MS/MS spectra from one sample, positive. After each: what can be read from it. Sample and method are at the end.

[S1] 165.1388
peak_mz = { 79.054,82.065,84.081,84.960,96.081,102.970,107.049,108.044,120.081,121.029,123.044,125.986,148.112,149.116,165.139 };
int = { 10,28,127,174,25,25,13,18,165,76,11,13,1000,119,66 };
The ion is C10H17N2+. (p = 0.99). Retention time: 49 s.
Candidates for C10H16N2 [M+H]+, with the chance of each: 2-(1-methylpyrrol-2-yl)piperidine, Cn1cccc1C1CCCCN1, p=0.14 | not listed, p=0.86
Peak formulas, by exact mass: 84.081 C5H10N+ | 120.081 C8H10N+ | 148.112 C10H14N+ | 165.139 C10H17N2+ precursor

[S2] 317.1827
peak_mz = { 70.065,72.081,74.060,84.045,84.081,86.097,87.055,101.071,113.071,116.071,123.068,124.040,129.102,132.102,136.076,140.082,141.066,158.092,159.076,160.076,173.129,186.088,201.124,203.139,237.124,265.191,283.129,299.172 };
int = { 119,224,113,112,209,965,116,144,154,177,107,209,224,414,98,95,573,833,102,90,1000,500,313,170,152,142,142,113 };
Ion C13H25N4O5+, likely [M+H]+ of C13H24N4O5; structure open. (p = 0.97). Retention time: 51 s.
Candidates for C13H24N4O5 [M+H]+, with the chance of each: Asn-Ala-Ile, CCC(C)C(NC(=O)C(C)NC(=O)C(N)CC(N)=O)C(=O)O, p=0.11 | Asn-Ala-Leu, CC(C)CC(NC(=O)C(C)NC(=O)C(N)CC(N)=O)C(=O)O, p=0.11 | not listed, p=0.78
Peak formulas, by exact mass: 70.065 C4H8N+ | 72.081 C4H10N+ | 74.060 C3H8NO+ | 84.045 C4H6NO+ | 84.081 C5H10N+ | 86.097 C5H12N+ | 87.055 C3H7N2O+ | 101.071 C4H9N2O+ | 113.071 C5H9N2O+ | 116.071 C5H10NO2+ | 123.068 C7H9NO+• | 124.040 C6H6NO2+ | 129.102 C6H13N2O+ | 132.102 C6H14NO2+ | 136.076 C8H10NO+ | 140.082 C6H10N3O+ | 141.066 C6H9N2O2+ | 158.092 C6H12N3O2+ | 159.076 C6H11N2O3+ | 160.076 C10H10NO+ | 173.129 C8H17N2O2+ | 186.088 C7H12N3O3+ | 201.124 C9H17N2O3+ | 203.139 C9H19N2O3+ | 237.124 C12H17N2O3+ | 299.172 C13H23N4O4+

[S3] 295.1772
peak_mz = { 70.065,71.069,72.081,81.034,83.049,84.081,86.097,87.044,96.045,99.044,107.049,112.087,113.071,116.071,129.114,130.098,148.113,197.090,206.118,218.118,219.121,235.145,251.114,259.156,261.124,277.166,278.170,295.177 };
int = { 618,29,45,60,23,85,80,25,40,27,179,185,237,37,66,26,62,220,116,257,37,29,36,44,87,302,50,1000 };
Level 4: C14H22N4O3 | [M+H]+. Retention time: 52 s.
Peak formulas, by exact mass: 70.065 C4H8N+ | 72.081 C4H10N+ | 81.034 C5H5O+ | 84.081 C5H10N+ | 86.097 C5H12N+ | 96.045 C5H6NO+ | 99.044 C5H7O2+ | 107.049 C7H7O+ | 112.087 C5H10N3+ | 113.071 C5H9N2O+ | 116.071 C5H10NO2+ | 129.114 C5H13N4+ | 130.098 C5H12N3O+ | 148.113 C10H14N+ | 206.118 C12H16NO2+ | 218.118 C13H16NO2+ | 235.145 C13H19N2O2+ | 251.114 C11H15N4O3+ | 259.156 C14H19N4O+ | 277.166 C14H21N4O2+ | 295.177 C14H23N4O3+ precursor

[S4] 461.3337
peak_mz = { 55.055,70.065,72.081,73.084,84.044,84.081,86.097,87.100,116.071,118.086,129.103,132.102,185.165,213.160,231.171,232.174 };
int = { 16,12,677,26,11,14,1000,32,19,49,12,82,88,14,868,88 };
The ion is C22H45N4O6+. (p = 0.98). Retention time: 55 s.
Peak formulas, by exact mass: 72.081 C4H10N+ | 86.097 C5H12N+ | 118.086 C5H12NO2+ | 132.102 C6H14NO2+ | 185.165 C10H21N2O+ | 231.171 C11H23N2O3+

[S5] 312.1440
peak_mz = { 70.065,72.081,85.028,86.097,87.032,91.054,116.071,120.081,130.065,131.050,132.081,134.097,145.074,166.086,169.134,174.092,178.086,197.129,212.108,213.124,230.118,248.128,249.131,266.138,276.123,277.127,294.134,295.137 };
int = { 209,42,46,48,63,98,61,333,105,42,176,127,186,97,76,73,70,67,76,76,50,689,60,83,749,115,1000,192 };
Ion C15H22NO6+, likely [M+H]+ of C15H21NO6; structure open. (p = 0.97). Retention time: 57 s.
Candidates for C15H21NO6 [M+H]+, with the chance of each: CC1OC(O)(CNC(Cc2ccccc2)C(=O)O)C(O)C1O (in silico), p=0.13 | not listed, p=0.87
Peak formulas, by exact mass: 70.065 C4H8N+ | 72.081 C4H10N+ | 85.028 C4H5O2+ | 86.097 C5H12N+ | 91.054 C7H7+ | 116.071 C5H10NO2+ | 120.081 C8H10N+ | 130.065 C9H8N+ | 131.050 C9H7O+ | 132.081 C9H10N+ | 134.097 C9H12N+ | 166.086 C9H12NO2+ | 174.092 C11H12NO+ | 178.086 C10H12NO2+ | 212.108 C14H14NO+ | 230.118 C14H16NO2+ | 248.128 C14H18NO3+ | 266.138 C14H20NO4+ | 276.123 C15H18NO4+ | 294.134 C15H20NO5+

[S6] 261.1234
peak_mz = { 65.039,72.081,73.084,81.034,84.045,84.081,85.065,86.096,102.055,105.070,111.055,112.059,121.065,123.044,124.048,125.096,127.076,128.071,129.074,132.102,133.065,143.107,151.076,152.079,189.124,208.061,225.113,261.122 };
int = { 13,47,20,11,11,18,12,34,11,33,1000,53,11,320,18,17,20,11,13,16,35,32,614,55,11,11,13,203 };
Ion C14H17N2O3+, likely [M+H]+ of C14H16N2O3; structure open. (p = 0.95). Retention time: 59 s.
Peak formulas, by exact mass: 72.081 C4H10N+ | 111.055 C5H7N2O+ | 123.044 C7H7O2+ | 151.076 C9H11O2+ | 261.122 C14H17N2O3+ precursor

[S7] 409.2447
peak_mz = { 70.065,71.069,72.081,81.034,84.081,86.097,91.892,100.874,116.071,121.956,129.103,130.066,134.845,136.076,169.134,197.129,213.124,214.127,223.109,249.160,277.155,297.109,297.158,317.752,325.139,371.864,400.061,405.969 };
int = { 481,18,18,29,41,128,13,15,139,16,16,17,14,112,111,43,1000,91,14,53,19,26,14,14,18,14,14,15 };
Ion C20H33N4O5+, likely [M+H]+ of C20H32N4O5; structure open. (p = 0.98). Retention time: 61 s.
Candidates for C20H32N4O5 [M+H]+, with the chance of each: CC(C)C(N)C(=O)N1CCCC1C(=O)N1CCCC1C(=O)N1CCCC1C(=O)O (in silico), p=0.08 | CC(C)C(NC(=O)C1CCCN1)C(=O)N1CCCC1C(=O)N1CCCC1C(=O)O (in silico), p=0.07 | not listed, p=0.85
Peak formulas, by exact mass: 70.065 C4H8N+ | 84.081 C5H10N+ | 86.097 C5H12N+ | 116.071 C5H10NO2+ | 136.076 C8H10NO+ | 169.134 C9H17N2O+ | 197.129 C10H17N2O2+ | 213.124 C10H17N2O3+ | 249.160 C14H21N2O2+

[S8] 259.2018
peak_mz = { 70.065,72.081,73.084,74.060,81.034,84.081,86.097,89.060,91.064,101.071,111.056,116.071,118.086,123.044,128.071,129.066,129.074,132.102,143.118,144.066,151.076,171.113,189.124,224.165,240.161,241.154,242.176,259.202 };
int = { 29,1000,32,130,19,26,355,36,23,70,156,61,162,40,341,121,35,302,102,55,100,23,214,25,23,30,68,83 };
Ion C13H27N2O3+, likely [M+H]+ of C13H26N2O3; structure open. (p = 0.90). Retention time: 62 s.
Candidates for C13H26N2O3 [M+H]+, with the chance of each: NCCCCNC(=O)CCCCCCCC(=O)O (in silico), p=0.15 | not listed, p=0.85
Peak formulas, by exact mass: 72.081 C4H10N+ | 74.060 C3H8NO+ | 86.097 C5H12N+ | 101.071 C4H9N2O+ | 111.056 C5H7N2O+ | 116.071 C5H10NO2+ | 118.086 C5H12NO2+ | 128.071 C6H10NO2+ | 129.066 C5H9N2O2+ | 132.102 C6H14NO2+ | 143.118 C7H15N2O+ | 144.066 C6H10NO3+ | 189.124 C8H17N2O3+ | 242.176 C13H24NO3+ | 259.202 C13H27N2O3+ precursor

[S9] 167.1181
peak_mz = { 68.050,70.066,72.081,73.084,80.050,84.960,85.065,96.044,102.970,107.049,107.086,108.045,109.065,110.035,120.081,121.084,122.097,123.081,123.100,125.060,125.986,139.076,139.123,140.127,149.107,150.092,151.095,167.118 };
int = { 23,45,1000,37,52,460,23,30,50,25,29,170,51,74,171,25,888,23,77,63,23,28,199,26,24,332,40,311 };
The ion is C9H15N2O+. (p = 0.98). Retention time: 62 s.
Candidates for C9H14N2O [M+H]+, with the chance of each: NCCCCn1cccc1C=O (in silico), p=0.12 | NCCCCc1ccc(C=O)[nH]1 (in silico), p=0.04 | not listed, p=0.84
Peak formulas, by exact mass: 70.066 C4H8N+ | 72.081 C4H10N+ | 80.050 C5H6N+ | 108.045 C6H6NO+ | 109.065 C7H9O+ | 120.081 C8H10N+ | 122.097 C8H12N+ | 139.123 C8H15N2+ | 150.092 C9H12NO+ | 167.118 C9H15N2O+ precursor

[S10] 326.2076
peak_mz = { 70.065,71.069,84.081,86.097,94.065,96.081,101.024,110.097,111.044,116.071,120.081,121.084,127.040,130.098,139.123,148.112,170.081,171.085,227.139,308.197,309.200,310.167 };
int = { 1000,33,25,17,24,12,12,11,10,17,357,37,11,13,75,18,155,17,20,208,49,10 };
Ion C16H28N3O4+, likely [M+H]+ of C16H27N3O4; structure open. (p = 0.86). Retention time: 63 s.
Candidates for C16H27N3O4 [M+H]+, with the chance of each: Ile-Pro-Pro, CCC(C)C(N)C(=O)N1CCCC1C(=O)N1CCCC1C(=O)O, p=0.18 | Leu-Pro-Pro, CC(C)CC(N)C(=O)N1CCCC1C(=O)N1CCCC1C(=O)O, p=0.11 | Pro-Ile-Pro, CCC(C)C(NC(=O)C1CCCN1)C(=O)N1CCCC1C(=O)O, p=0.03 | not listed, p=0.68
Peak formulas, by exact mass: 70.065 C4H8N+ | 120.081 C8H10N+ | 139.123 C8H15N2+ | 170.081 C8H12NO3+ | 308.197 C16H26N3O3+

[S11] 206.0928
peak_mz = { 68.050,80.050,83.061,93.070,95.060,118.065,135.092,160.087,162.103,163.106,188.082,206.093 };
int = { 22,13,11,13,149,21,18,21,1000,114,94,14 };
Ion C10H12N3O2+, likely [M+H]+ of C10H11N3O2; structure open. (p = 0.95). Retention time: 63 s.
Candidates for C10H11N3O2 [M+H]+, with the chance of each: 3-(1H-imidazol-5-yl)-2-pyrrol-1-ylpropanoic acid, O=C(O)C(Cc1cnc[nH]1)n1cccc1, p=0.43 | 6H-pyridazino[1,2-a]diazepin-7-ylcarbamic acid, O=C(O)NC1=CC=CN2C=CC=CN2C1, p=0.09 | not listed, p=0.48
Peak formulas, by exact mass: 95.060 C5H7N2+ | 162.103 C9H12N3+ | 188.082 C10H10N3O+ | 206.093 C10H12N3O2+ precursor

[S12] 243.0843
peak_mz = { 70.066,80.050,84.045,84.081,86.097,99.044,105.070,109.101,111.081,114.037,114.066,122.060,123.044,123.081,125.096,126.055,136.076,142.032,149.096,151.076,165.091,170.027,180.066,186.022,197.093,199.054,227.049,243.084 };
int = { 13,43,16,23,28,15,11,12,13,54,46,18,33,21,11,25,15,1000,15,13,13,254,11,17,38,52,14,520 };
No confident match or formula. Retention time: 67 s.

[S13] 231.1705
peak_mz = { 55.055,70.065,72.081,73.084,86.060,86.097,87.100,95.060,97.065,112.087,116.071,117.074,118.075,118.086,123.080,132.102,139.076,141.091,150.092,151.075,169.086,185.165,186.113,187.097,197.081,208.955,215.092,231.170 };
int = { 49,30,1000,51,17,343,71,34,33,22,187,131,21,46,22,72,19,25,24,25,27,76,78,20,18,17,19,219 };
[M+H]+ of C11H22N2O3. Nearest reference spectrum ValylIsoleucine, CC(C)C(N)C(=O)NC(C(=O)O)C(C)CC; the fit is partial, so an isomer is as likely. Retention time: 70 s.
Peak formulas, by exact mass: 55.055 C4H7+ | 70.065 C4H8N+ | 72.081 C4H10N+ | 86.097 C5H12N+ | 116.071 C5H10NO2+ | 132.102 C6H14NO2+ | 185.165 C10H21N2O+ | 231.170 C11H23N2O3+ precursor

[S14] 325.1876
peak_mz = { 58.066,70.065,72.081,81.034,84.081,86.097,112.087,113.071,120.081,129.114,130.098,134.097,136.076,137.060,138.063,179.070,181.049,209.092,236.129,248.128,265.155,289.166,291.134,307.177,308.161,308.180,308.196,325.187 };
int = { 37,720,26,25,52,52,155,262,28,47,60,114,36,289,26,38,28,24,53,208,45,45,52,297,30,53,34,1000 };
The ion is C15H25N4O4+. Likely class: Phenols. (p = 0.98). Retention time: 75 s.
Candidates for C15H24N4O4 [M+H]+, with the chance of each: COc1cc(CCC(=O)NCCC(O)CNC(=N)N)ccc1O (in silico), p=0.13 | not listed, p=0.87
Peak formulas, by exact mass: 58.066 C3H8N+ | 70.065 C4H8N+ | 84.081 C5H10N+ | 86.097 C5H12N+ | 112.087 C5H10N3+ | 113.071 C5H9N2O+ | 129.114 C5H13N4+ | 130.098 C5H12N3O+ | 134.097 C9H12N+ | 136.076 C8H10NO+ | 137.060 C8H9O2+ | 179.070 C10H11O3+ | 236.129 C13H18NO3+ | 248.128 C14H18NO3+ | 265.155 C14H21N2O3+ | 289.166 C15H21N4O2+ | 307.177 C15H23N4O3+ | 308.161 C15H22N3O4+ | 325.187 C15H25N4O4+ precursor

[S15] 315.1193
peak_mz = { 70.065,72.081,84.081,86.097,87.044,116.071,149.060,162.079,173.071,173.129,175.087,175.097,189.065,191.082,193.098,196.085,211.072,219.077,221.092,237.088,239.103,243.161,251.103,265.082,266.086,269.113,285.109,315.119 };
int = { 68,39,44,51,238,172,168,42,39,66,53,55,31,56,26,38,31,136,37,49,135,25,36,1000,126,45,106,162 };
Ion C13H19N2O7+, likely [M+H]+ of C13H18N2O7; structure open. Likely class: Carboxylic acids and derivatives. (p = 0.95). Retention time: 78 s.
Candidates for C13H18N2O7 [M+H]+, with the chance of each: COC1=C(NC(CO)C(=O)O)C=C(CO)CC1=NCC(=O)O (in silico), p=0.11 | not listed, p=0.89
Peak formulas, by exact mass: 70.065 C4H8N+ | 84.081 C5H10N+ | 86.097 C5H12N+ | 87.044 C4H7O2+ | 116.071 C5H10NO2+ | 149.060 C9H9O2+ | 175.087 C10H11N2O+ | 175.097 C8H15O4+ | 191.082 C10H11N2O2+ | 219.077 C11H11N2O3+ | 237.088 C11H13N2O4+ | 239.103 C11H15N2O4+ | 265.082 C12H13N2O5+ | 269.113 C12H17N2O5+ | 285.109 C12H17N2O6+ | 315.119 C13H19N2O7+ precursor

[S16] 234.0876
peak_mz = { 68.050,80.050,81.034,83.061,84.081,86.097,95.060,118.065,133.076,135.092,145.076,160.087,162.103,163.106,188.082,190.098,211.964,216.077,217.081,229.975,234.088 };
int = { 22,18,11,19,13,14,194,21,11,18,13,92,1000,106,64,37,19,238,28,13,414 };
The ion is C11H12N3O3+. (p = 0.97). Retention time: 79 s.
Candidates for C11H11N3O3 [M+H]+, with the chance of each: O=Cc1cccn1C(Cc1cnc[nH]1)C(=O)O (in silico), p=0.16 | not listed, p=0.84
Peak formulas, by exact mass: 95.060 C5H7N2+ | 160.087 C9H10N3+ | 162.103 C9H12N3+ | 188.082 C10H10N3O+ | 216.077 C11H10N3O2+ | 234.088 C11H12N3O3+ precursor

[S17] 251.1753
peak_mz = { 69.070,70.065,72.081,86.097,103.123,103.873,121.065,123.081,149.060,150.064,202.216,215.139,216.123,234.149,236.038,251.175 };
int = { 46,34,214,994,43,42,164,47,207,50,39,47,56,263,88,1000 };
Ion C14H23N2O2+, likely [M+H]+ of C14H22N2O2; structure open. (p = 0.93). Retention time: 87 s.
Candidates for C14H22N2O2 [M+H]+, with the chance of each: NCCCCCNC(=O)CCc1ccccc1O (in silico), p=0.14 | NCCCCCNC(=O)CCc1ccc(O)cc1 (in silico), p=0.07 | not listed, p=0.79
Peak formulas, by exact mass: 69.070 C5H9+ | 72.081 C4H10N+ | 86.097 C5H12N+ | 103.123 C5H15N2+ | 121.065 C8H9O+ | 123.081 C8H11O+ | 149.060 C9H9O2+ | 234.149 C14H20NO2+ | 251.175 C14H23N2O2+ precursor

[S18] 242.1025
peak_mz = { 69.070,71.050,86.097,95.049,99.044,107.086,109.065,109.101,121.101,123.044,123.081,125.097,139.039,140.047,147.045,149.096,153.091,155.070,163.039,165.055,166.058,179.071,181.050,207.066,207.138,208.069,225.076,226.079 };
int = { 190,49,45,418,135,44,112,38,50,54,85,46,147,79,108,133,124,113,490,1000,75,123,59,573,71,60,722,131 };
The ion is C11H16NO5+. (p = 0.99). Retention time: 89 s.
Peak formulas, by exact mass: 69.070 C5H9+ | 71.050 C4H7O+ | 95.049 C6H7O+ | 99.044 C5H7O2+ | 107.086 C8H11+ | 109.065 C7H9O+ | 121.101 C9H13+ | 123.044 C7H7O2+ | 123.081 C8H11O+ | 125.097 C8H13O+ | 139.039 C7H7O3+ | 147.045 C9H7O2+ | 149.096 C10H13O+ | 153.091 C9H13O2+ | 155.070 C8H11O3+ | 163.039 C9H7O3+ | 165.055 C9H9O3+ | 179.071 C10H11O3+ | 181.050 C9H9O4+ | 207.066 C11H11O4+ | 225.076 C11H13O5+

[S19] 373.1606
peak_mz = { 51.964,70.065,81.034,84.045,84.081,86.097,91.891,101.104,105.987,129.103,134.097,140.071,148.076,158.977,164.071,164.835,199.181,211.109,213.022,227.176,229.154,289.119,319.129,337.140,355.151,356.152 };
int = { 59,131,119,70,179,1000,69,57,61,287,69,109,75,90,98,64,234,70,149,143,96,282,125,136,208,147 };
Ion formula probably C16H25N2O8+. (p = 0.59). Retention time: 95 s.
Peak formulas, by exact mass: 70.065 C4H8N+ | 81.034 C5H5O+ | 84.045 C4H6NO+ | 84.081 C5H10N+ | 86.097 C5H12N+ | 129.103 C6H13N2O+ | 134.097 C9H12N+ | 140.071 C7H10NO2+ | 148.076 C9H10NO+ | 164.071 C9H10NO2+ | 211.109 C10H15N2O3+ | 227.176 C12H23N2O2+ | 229.154 C11H21N2O3+ | 289.119 C15H17N2O4+ | 319.129 C16H19N2O5+ | 337.140 C16H21N2O6+ | 355.151 C16H23N2O7+

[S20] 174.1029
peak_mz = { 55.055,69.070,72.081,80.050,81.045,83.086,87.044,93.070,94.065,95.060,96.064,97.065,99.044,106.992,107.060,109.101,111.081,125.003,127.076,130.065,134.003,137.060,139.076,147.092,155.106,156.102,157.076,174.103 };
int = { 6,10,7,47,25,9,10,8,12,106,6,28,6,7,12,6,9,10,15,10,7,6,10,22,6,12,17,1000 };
Ion formula probably C10H12N3+. (p = 0.70). Retention time: 103 s.
Peak formulas, by exact mass: 55.055 C4H7+ | 69.070 C5H9+ | 80.050 C5H6N+ | 81.045 C4H5N2+ | 93.070 C7H9+ | 94.065 C6H8N+ | 95.060 C5H7N2+ | 107.060 C6H7N2+ | 130.065 C9H8N+ | 147.092 C9H11N2+ | 157.076 C10H9N2+ | 174.103 C10H12N3+ precursor

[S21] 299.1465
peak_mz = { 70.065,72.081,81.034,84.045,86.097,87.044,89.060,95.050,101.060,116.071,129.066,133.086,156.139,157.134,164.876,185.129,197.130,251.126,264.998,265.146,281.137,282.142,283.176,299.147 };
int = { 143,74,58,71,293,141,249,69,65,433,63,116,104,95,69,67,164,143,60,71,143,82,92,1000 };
C11H19N6O4+ fits the precursor and fragments; [M+H]+ of C11H18N6O4. Structure not assigned. Retention time: 106 s.
Peak formulas, by exact mass: 70.065 C4H8N+ | 72.081 C4H10N+ | 81.034 C5H5O+ | 84.045 C4H6NO+ | 86.097 C5H12N+ | 87.044 C4H7O2+ | 89.060 C4H9O2+ | 95.050 C6H7O+ | 101.060 C5H9O2+ | 116.071 C5H10NO2+ | 129.066 C5H9N2O2+ | 133.086 C6H13O3+ | 157.134 C8H17N2O+ | 185.129 C9H17N2O2+ | 251.126 C10H15N6O2+ | 281.137 C11H17N6O3+ | 299.147 C11H19N6O4+ precursor

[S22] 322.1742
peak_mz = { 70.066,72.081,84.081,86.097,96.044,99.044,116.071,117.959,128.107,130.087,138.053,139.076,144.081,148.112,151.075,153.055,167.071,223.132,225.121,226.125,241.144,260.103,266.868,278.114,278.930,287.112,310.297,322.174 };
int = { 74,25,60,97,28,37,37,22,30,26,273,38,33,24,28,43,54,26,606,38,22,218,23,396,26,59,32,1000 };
Ion C14H25N3NaO4+, likely [M+Na]+ of C14H25N3O4; structure open. (p = 0.97). Retention time: 115 s.
Peak formulas, by exact mass: 70.066 C4H8N+ | 72.081 C4H10N+ | 84.081 C5H10N+ | 86.097 C5H12N+ | 96.044 C5H6NO+ | 99.044 C5H7O2+ | 116.071 C5H10NO2+ | 128.107 C7H14NO+ | 130.087 C6H12NO2+ | 138.053 C5H9NNaO2+ | 139.076 C8H11O2+ | 144.081 C10H10N+ | 151.075 C9H11O2+ | 153.055 C8H9O3+ | 167.071 C9H11O3+ | 223.132 C13H19O3+ | 225.121 C9H18N2NaO3+ | 322.174 C14H25N3NaO4+ precursor

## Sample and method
Sample origin: Homo sapiens
Mass spectrometer: Q Exactive
Study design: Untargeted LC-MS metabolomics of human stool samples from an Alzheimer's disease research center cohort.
This injection: material: stool
Study: U19 Stanford ADRC Samples
Accession: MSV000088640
